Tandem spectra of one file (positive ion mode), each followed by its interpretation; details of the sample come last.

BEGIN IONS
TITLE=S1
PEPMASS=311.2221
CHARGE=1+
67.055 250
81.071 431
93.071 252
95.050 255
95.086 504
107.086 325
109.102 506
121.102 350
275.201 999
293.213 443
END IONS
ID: Composition C18H31O4+; not identified further. Retention time: 961 s.
Peaks: 293.213: C18H29O3+ | 275.201: C18H27O2+ | 121.102: C9H13+ | 109.102: C8H13+ | 107.086: C8H11+ | 95.086: C7H11+ | 95.050: C6H7O+ | 93.071: C7H9+ | 81.071: C6H9+ | 67.055: C5H7+

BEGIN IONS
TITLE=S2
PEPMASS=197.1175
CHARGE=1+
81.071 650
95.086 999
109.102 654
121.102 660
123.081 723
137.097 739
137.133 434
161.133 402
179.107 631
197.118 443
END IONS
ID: Composition C11H17O3+; not identified further. Retention time: 960 s.
Peaks: 197.118: precursor | 179.107: C11H15O2+ | 137.097: C9H13O+ | 123.081: C8H11O+ | 121.102: C9H13+ | 109.102: C8H13+ | 95.086: C7H11+ | 81.071: C6H9+

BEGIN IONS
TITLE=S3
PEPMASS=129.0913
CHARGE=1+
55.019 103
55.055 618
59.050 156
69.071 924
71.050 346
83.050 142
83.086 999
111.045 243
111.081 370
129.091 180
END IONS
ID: C7H13O2+; most likely C7H12O2 as [M+H]+. No structure assigned. Retention time: 956 s.
Peaks: 129.091: precursor | 111.081: C7H11O+ | 83.086: C6H11+ | 83.050: C5H7O+ | 71.050: C4H7O+ | 69.071: C5H9+ | 59.050: C3H7O+ | 55.055: C4H7+ | 55.019: C3H3O+

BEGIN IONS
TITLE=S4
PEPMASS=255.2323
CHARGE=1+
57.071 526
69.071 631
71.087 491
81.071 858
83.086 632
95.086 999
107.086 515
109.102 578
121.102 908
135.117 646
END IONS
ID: Composition C16H31O2+; not identified further. Retention time: 948 s.
Peaks: 135.117: C10H15+ | 121.102: C9H13+ | 109.102: C8H13+ | 107.086: C8H11+ | 95.086: C7H11+ | 83.086: C6H11+ | 81.071: C6H9+ | 71.087: C5H11+ | 69.071: C5H9+ | 57.071: C4H9+

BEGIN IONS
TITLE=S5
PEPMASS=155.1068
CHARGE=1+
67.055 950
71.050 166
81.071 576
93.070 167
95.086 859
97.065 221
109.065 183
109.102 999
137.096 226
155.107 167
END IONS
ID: C9H15O2+; most likely C9H14O2 as [M+H]+. No structure assigned. Retention time: 951 s.
Peaks: 155.107: precursor | 137.096: C9H13O+ | 109.102: C8H13+ | 109.065: C7H9O+ | 97.065: C6H9O+ | 95.086: C7H11+ | 93.070: C7H9+ | 81.071: C6H9+ | 71.050: C4H7O+ | 67.055: C5H7+
Candidates for C9H14O2 [M+H]+, with the chance of each: 5-pent-1-enyloxolan-2-one, CCCC=CC1CCC(=O)O1: 0.21 | not listed: 0.79

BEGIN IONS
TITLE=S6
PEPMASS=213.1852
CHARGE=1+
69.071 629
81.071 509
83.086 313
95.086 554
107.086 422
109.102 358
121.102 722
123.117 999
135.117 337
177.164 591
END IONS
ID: C13H25O2+; most likely C13H24O2 as [M+H]+. No structure assigned. Retention time: 958 s.
Peaks: 177.164: C13H21+ | 135.117: C10H15+ | 123.117: C9H15+ | 109.102: C8H13+ | 107.086: C8H11+ | 95.086: C7H11+ | 83.086: C6H11+ | 81.071: C6H9+ | 69.071: C5H9+

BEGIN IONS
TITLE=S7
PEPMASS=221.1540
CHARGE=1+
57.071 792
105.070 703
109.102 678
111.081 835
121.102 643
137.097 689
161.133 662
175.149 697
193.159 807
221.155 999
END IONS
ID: Composition C14H21O2+; not identified further. Retention time: 951 s.
Peaks: 221.155: precursor | 193.159: C13H21O+ | 175.149: C13H19+ | 161.133: C12H17+ | 137.097: C9H13O+ | 121.102: C9H13+ | 111.081: C7H11O+ | 109.102: C8H13+ | 105.070: C8H9+ | 57.071: C4H9+

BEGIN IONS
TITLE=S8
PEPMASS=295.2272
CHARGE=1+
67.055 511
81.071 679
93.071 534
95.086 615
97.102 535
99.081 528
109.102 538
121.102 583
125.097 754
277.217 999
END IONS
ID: Composition C18H31O3+; not identified further. Retention time: 948 s.
Peaks: 277.217: C18H29O2+ | 125.097: C8H13O+ | 121.102: C9H13+ | 109.102: C8H13+ | 99.081: C6H11O+ | 97.102: C7H13+ | 95.086: C7H11+ | 93.071: C7H9+ | 81.071: C6H9+ | 67.055: C5H7+

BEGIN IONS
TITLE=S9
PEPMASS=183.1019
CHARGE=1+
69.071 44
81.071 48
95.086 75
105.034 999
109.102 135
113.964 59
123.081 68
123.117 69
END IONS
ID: C10H15O3+; most likely C10H14O3 as [M+H]+. No structure assigned. Retention time: 949 s.
Peaks: 123.081: C8H11O+ | 109.102: C8H13+ | 105.034: C7H5O+ | 95.086: C7H11+ | 81.071: C6H9+ | 69.071: C5H9+

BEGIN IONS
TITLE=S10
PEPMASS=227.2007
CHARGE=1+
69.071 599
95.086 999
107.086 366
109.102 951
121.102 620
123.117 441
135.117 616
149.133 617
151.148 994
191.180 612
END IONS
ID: Composition C14H27O2+; not identified further. Retention time: 953 s.
Peaks: 191.180: C14H23+ | 151.148: C11H19+ | 149.133: C11H17+ | 123.117: C9H15+ | 121.102: C9H13+ | 109.102: C8H13+ | 107.086: C8H11+ | 95.086: C7H11+ | 69.071: C5H9+

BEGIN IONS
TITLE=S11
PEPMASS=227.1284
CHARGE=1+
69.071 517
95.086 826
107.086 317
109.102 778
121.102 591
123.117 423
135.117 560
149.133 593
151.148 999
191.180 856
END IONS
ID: C12H19O4+; most likely C12H18O4 as [M+H]+. No structure assigned. Retention time: 949 s.
Peaks: 149.133: C11H17+ | 135.117: C10H15+ | 123.117: C9H15+ | 121.102: C9H13+ | 109.102: C8H13+ | 107.086: C8H11+ | 95.086: C7H11+ | 69.071: C5H9+

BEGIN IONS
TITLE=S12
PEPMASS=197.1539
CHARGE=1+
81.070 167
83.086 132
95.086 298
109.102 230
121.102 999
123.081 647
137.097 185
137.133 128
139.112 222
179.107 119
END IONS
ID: C12H21O2+; most likely C12H20O2 as [M+H]+. No structure assigned. Retention time: 952 s.
Peaks: 139.112: C9H15O+ | 137.133: C10H17+ | 137.097: C9H13O+ | 123.081: C8H11O+ | 121.102: C9H13+ | 109.102: C8H13+ | 95.086: C7H11+ | 83.086: C6H11+ | 81.070: C6H9+

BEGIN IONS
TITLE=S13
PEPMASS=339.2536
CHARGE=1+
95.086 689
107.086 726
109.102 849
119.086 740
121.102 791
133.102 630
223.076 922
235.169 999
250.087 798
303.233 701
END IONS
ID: Composition C20H35O4+; not identified further. Retention time: 962 s.
Peaks: 303.233: C20H31O2+ | 235.169: C15H23O2+ | 133.102: C10H13+ | 121.102: C9H13+ | 119.086: C9H11+ | 109.102: C8H13+ | 107.086: C8H11+ | 95.086: C7H11+

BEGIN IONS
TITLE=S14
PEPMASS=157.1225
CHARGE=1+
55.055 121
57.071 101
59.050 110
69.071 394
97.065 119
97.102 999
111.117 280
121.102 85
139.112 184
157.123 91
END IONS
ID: Composition C9H17O2+; not identified further. Retention time: 951 s.
Peaks: 157.123: precursor | 139.112: C9H15O+ | 121.102: C9H13+ | 111.117: C8H15+ | 97.102: C7H13+ | 97.065: C6H9O+ | 69.071: C5H9+ | 59.050: C3H7O+ | 57.071: C4H9+ | 55.055: C4H7+

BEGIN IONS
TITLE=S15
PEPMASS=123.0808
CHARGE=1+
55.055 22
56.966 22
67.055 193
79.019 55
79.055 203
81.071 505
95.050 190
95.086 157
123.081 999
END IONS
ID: C8H11O+; most likely C8H10O as [M+H]+. No structure assigned. Retention time: 957 s.
Peaks: 123.081: precursor | 95.086: C7H11+ | 95.050: C6H7O+ | 81.071: C6H9+ | 79.055: C6H7+ | 79.019: C5H3O+ | 67.055: C5H7+ | 55.055: C4H7+
Candidates for C8H10O [M+H]+, with the chance of each: 4-Ethylphenol, CCc1ccc(O)cc1: 0.07 | 1-Phenylethanol, CC(O)c1ccccc1: 0.07 | 2-Ethylphenol, CCc1ccccc1O: 0.04 | 2-Methylbenzyl alcohol, Cc1ccccc1CO: 0.03 | not listed: 0.79

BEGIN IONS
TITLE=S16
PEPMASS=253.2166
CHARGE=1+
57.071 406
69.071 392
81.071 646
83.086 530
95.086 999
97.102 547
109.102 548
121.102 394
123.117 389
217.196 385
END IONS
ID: Composition C16H29O2+; not identified further. Retention time: 961 s.
Peaks: 217.196: C16H25+ | 123.117: C9H15+ | 121.102: C9H13+ | 109.102: C8H13+ | 97.102: C7H13+ | 95.086: C7H11+ | 83.086: C6H11+ | 81.071: C6H9+ | 69.071: C5H9+ | 57.071: C4H9+

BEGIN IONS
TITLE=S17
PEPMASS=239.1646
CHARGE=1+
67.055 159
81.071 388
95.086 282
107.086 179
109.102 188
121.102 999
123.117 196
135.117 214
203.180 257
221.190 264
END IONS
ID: Composition C14H23O3+; not identified further. Retention time: 960 s.
Peaks: 135.117: C10H15+ | 123.117: C9H15+ | 121.102: C9H13+ | 109.102: C8H13+ | 107.086: C8H11+ | 95.086: C7H11+ | 81.071: C6H9+ | 67.055: C5H7+

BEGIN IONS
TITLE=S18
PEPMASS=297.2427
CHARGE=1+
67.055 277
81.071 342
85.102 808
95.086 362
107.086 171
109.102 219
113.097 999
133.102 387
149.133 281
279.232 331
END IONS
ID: C18H33O3+; most likely C18H32O3 as [M+H]+. No structure assigned. Retention time: 948 s.
Peaks: 279.232: C18H31O2+ | 149.133: C11H17+ | 133.102: C10H13+ | 113.097: C7H13O+ | 109.102: C8H13+ | 107.086: C8H11+ | 95.086: C7H11+ | 85.102: C6H13+ | 81.071: C6H9+ | 67.055: C5H7+

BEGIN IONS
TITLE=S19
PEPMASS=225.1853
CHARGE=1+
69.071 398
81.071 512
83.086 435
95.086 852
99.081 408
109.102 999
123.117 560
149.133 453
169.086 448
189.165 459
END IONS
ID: Composition C14H25O2+; not identified further. Retention time: 954 s.
Peaks: 189.165: C14H21+ | 149.133: C11H17+ | 123.117: C9H15+ | 109.102: C8H13+ | 99.081: C6H11O+ | 95.086: C7H11+ | 83.086: C6H11+ | 81.071: C6H9+ | 69.071: C5H9+

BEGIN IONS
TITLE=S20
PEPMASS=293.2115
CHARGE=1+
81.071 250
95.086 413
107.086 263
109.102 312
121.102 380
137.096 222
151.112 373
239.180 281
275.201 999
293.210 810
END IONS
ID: Composition C18H29O3+; not identified further. Retention time: 951 s.
Peaks: 293.210: precursor | 275.201: C18H27O2+ | 239.180: C18H23+ | 151.112: C10H15O+ | 137.096: C9H13O+ | 121.102: C9H13+ | 109.102: C8H13+ | 107.086: C8H11+ | 95.086: C7H11+ | 81.071: C6H9+

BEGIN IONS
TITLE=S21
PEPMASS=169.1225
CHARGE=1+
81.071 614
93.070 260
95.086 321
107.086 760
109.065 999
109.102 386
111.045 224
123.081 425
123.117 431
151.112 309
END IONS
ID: Composition C10H17O2+; not identified further. Retention time: 954 s.
Peaks: 151.112: C10H15O+ | 123.117: C9H15+ | 123.081: C8H11O+ | 111.045: C6H7O2+ | 109.102: C8H13+ | 109.065: C7H9O+ | 107.086: C8H11+ | 95.086: C7H11+ | 93.070: C7H9+ | 81.071: C6H9+

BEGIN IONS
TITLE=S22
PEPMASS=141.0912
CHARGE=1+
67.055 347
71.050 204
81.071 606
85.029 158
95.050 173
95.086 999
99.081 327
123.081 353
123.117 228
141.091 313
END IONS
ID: Composition C8H13O2+; not identified further. Retention time: 959 s.
Peaks: 141.091: precursor | 123.081: C8H11O+ | 99.081: C6H11O+ | 95.086: C7H11+ | 95.050: C6H7O+ | 85.029: C4H5O2+ | 81.071: C6H9+ | 71.050: C4H7O+ | 67.055: C5H7+

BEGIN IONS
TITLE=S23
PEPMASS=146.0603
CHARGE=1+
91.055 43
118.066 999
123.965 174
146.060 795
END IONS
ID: Composition C9H8NO+; not identified further. Retention time: 948 s.
Peaks: 146.060: precursor | 118.066: C8H8N+ | 91.055: C7H7+

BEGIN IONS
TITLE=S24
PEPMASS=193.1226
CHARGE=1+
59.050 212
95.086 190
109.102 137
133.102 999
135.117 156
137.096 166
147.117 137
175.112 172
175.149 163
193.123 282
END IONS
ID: Composition C12H17O2+; not identified further. Retention time: 960 s.
Peaks: 193.123: precursor | 175.112: C12H15O+ | 147.117: C11H15+ | 137.096: C9H13O+ | 135.117: C10H15+ | 133.102: C10H13+ | 109.102: C8H13+ | 95.086: C7H11+ | 59.050: C3H7O+

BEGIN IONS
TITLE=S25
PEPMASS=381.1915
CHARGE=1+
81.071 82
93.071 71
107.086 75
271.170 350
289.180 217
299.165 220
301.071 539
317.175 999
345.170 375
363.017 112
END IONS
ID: C20H29O7+; most likely C20H28O7 as [M+H]+. No structure assigned. Retention time: 959 s.
Peaks: 345.170: C20H25O5+ | 317.175: C19H25O4+ | 299.165: C19H23O3+ | 289.180: C18H25O3+ | 271.170: C18H23O2+ | 107.086: C8H11+ | 93.071: C7H9+ | 81.071: C6H9+

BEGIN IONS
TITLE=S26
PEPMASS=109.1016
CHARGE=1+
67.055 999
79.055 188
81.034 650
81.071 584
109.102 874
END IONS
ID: Composition C8H13+; not identified further. Retention time: 961 s.
Peaks: 109.102: precursor | 81.071: C6H9+ | 79.055: C6H7+ | 67.055: C5H7+

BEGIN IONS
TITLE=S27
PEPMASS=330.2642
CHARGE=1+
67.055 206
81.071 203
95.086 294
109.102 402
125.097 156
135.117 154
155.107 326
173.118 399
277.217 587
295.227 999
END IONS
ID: C18H36NO4+; most likely C18H32O4 as [M+NH4]+. No structure assigned. Retention time: 955 s.
Peaks: 295.227: C18H31O3+ | 277.217: C18H29O2+ | 173.118: C9H17O3+ | 155.107: C9H15O2+ | 135.117: C10H15+ | 125.097: C8H13O+ | 109.102: C8H13+ | 95.086: C7H11+ | 81.071: C6H9+ | 67.055: C5H7+

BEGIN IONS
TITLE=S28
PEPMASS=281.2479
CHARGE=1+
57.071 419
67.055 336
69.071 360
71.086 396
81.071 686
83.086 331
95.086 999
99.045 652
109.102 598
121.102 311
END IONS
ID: Composition C18H33O2+; not identified further. Retention time: 962 s.
Peaks: 121.102: C9H13+ | 109.102: C8H13+ | 99.045: C5H7O2+ | 95.086: C7H11+ | 83.086: C6H11+ | 81.071: C6H9+ | 71.086: C5H11+ | 69.071: C5H9+ | 67.055: C5H7+ | 57.071: C4H9+
Candidates for C18H32O2 [M+H]+, with the chance of each: octadec-9-ene-2,5-dione, CCCCCCCCC=CCCCC(=O)CCC(C)=O: 0.06 | not listed: 0.94

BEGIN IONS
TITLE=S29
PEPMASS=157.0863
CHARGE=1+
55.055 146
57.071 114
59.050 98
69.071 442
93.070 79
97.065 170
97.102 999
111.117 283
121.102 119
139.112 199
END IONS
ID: Composition C8H13O3+; not identified further. Retention time: 954 s.
Peaks: 97.065: C6H9O+ | 93.070: C7H9+ | 69.071: C5H9+ | 59.050: C3H7O+ | 57.071: C4H9+ | 55.055: C4H7+

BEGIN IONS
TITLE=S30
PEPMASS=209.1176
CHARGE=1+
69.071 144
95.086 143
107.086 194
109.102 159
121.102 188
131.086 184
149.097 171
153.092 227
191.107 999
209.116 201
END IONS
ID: C12H17O3+; most likely C12H16O3 as [M+H]+. No structure assigned. Retention time: 958 s.
Peaks: 209.116: precursor | 191.107: C12H15O2+ | 153.092: C9H13O2+ | 149.097: C10H13O+ | 131.086: C10H11+ | 121.102: C9H13+ | 109.102: C8H13+ | 107.086: C8H11+ | 95.086: C7H11+ | 69.071: C5H9+

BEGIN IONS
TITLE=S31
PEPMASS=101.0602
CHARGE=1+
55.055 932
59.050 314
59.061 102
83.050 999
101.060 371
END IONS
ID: Composition C5H9O2+; not identified further. Retention time: 949 s.
Peaks: 101.060: precursor | 83.050: C5H7O+ | 59.050: C3H7O+ | 55.055: C4H7+

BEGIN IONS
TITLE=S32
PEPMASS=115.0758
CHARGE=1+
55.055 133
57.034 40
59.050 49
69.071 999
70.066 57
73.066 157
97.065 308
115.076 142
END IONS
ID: Composition C6H11O2+; not identified further. Retention time: 959 s.
Peaks: 115.076: precursor | 97.065: C6H9O+ | 73.066: C4H9O+ | 69.071: C5H9+ | 59.050: C3H7O+ | 57.034: C3H5O+ | 55.055: C4H7+

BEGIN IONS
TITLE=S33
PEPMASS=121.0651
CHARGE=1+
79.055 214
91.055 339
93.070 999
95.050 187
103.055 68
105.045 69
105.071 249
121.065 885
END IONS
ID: Composition C8H9O+; not identified further. Retention time: 952 s.
Peaks: 121.065: precursor | 103.055: C8H7+ | 95.050: C6H7O+ | 93.070: C7H9+ | 91.055: C7H7+ | 79.055: C6H7+

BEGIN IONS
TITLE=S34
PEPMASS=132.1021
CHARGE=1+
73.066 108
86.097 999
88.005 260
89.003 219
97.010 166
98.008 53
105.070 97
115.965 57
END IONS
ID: C6H14NO2+; most likely C6H13NO2 as [M+H]+. No structure assigned. Class: Carboxylic acids and derivatives. Retention time: 954 s.
Peaks: 86.097: C5H12N+ | 73.066: C4H9O+
Candidates for C6H13NO2 [M+H]+, with the chance of each: Leucine, CC(C)CC(N)C(=O)O: 0.13 | Isoleucine, CCC(C)C(N)C(=O)O: 0.06 | Norleucine, CCCCC(N)C(=O)O: 0.04 | not listed: 0.77

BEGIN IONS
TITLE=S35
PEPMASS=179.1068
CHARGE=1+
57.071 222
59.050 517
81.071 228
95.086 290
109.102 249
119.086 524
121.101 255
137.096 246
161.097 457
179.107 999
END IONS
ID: Composition C11H15O2+; not identified further. Retention time: 955 s.
Peaks: 179.107: precursor | 161.097: C11H13O+ | 137.096: C9H13O+ | 121.101: C9H13+ | 119.086: C9H11+ | 109.102: C8H13+ | 95.086: C7H11+ | 81.071: C6H9+ | 59.050: C3H7O+ | 57.071: C4H9+

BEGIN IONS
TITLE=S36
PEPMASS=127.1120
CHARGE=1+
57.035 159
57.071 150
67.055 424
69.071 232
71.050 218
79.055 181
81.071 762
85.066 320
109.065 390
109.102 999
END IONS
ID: Composition C8H15O+; not identified further. May be an in-source fragment. Retention time: 956 s.
Peaks: 109.102: C8H13+ | 85.066: C5H9O+ | 81.071: C6H9+ | 79.055: C6H7+ | 71.050: C4H7O+ | 69.071: C5H9+ | 67.055: C5H7+ | 57.071: C4H9+ | 57.035: C3H5O+

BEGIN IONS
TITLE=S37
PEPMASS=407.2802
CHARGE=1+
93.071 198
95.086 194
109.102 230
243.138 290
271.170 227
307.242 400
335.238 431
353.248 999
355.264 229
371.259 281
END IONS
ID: C24H38O5, [M+H]+: 3-alpha-7-beta-12-keto or an isomer (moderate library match). C1CC2(C)C(CC1O)CC(O)C1C2CC(=O)C2(C)C(C(C)CCC(=O)O)CCC12. Retention time: 953 s.
Peaks: 371.259: C24H35O3+ | 353.248: C24H33O2+ | 335.238: C24H31O+ | 307.242: C23H31+ | 109.102: C8H13+ | 95.086: C7H11+ | 93.071: C7H9+

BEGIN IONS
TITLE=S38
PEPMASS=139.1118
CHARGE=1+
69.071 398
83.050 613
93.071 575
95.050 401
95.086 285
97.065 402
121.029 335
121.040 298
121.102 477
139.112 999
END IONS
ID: Composition C9H15O+; not identified further. Retention time: 960 s.
Peaks: 139.112: precursor | 121.102: C9H13+ | 97.065: C6H9O+ | 95.086: C7H11+ | 95.050: C6H7O+ | 93.071: C7H9+ | 83.050: C5H7O+ | 69.071: C5H9+

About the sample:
Sample origin: Mus musculus
MS platform: Q-Exactive
Study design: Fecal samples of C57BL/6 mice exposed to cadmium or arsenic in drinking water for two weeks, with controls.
Strain: C57BL/6
Time: 2 weeks exposure
Material: feces
Medium: drinking water
Method: nanoLC Q-Exactive positive DDA
Dataset: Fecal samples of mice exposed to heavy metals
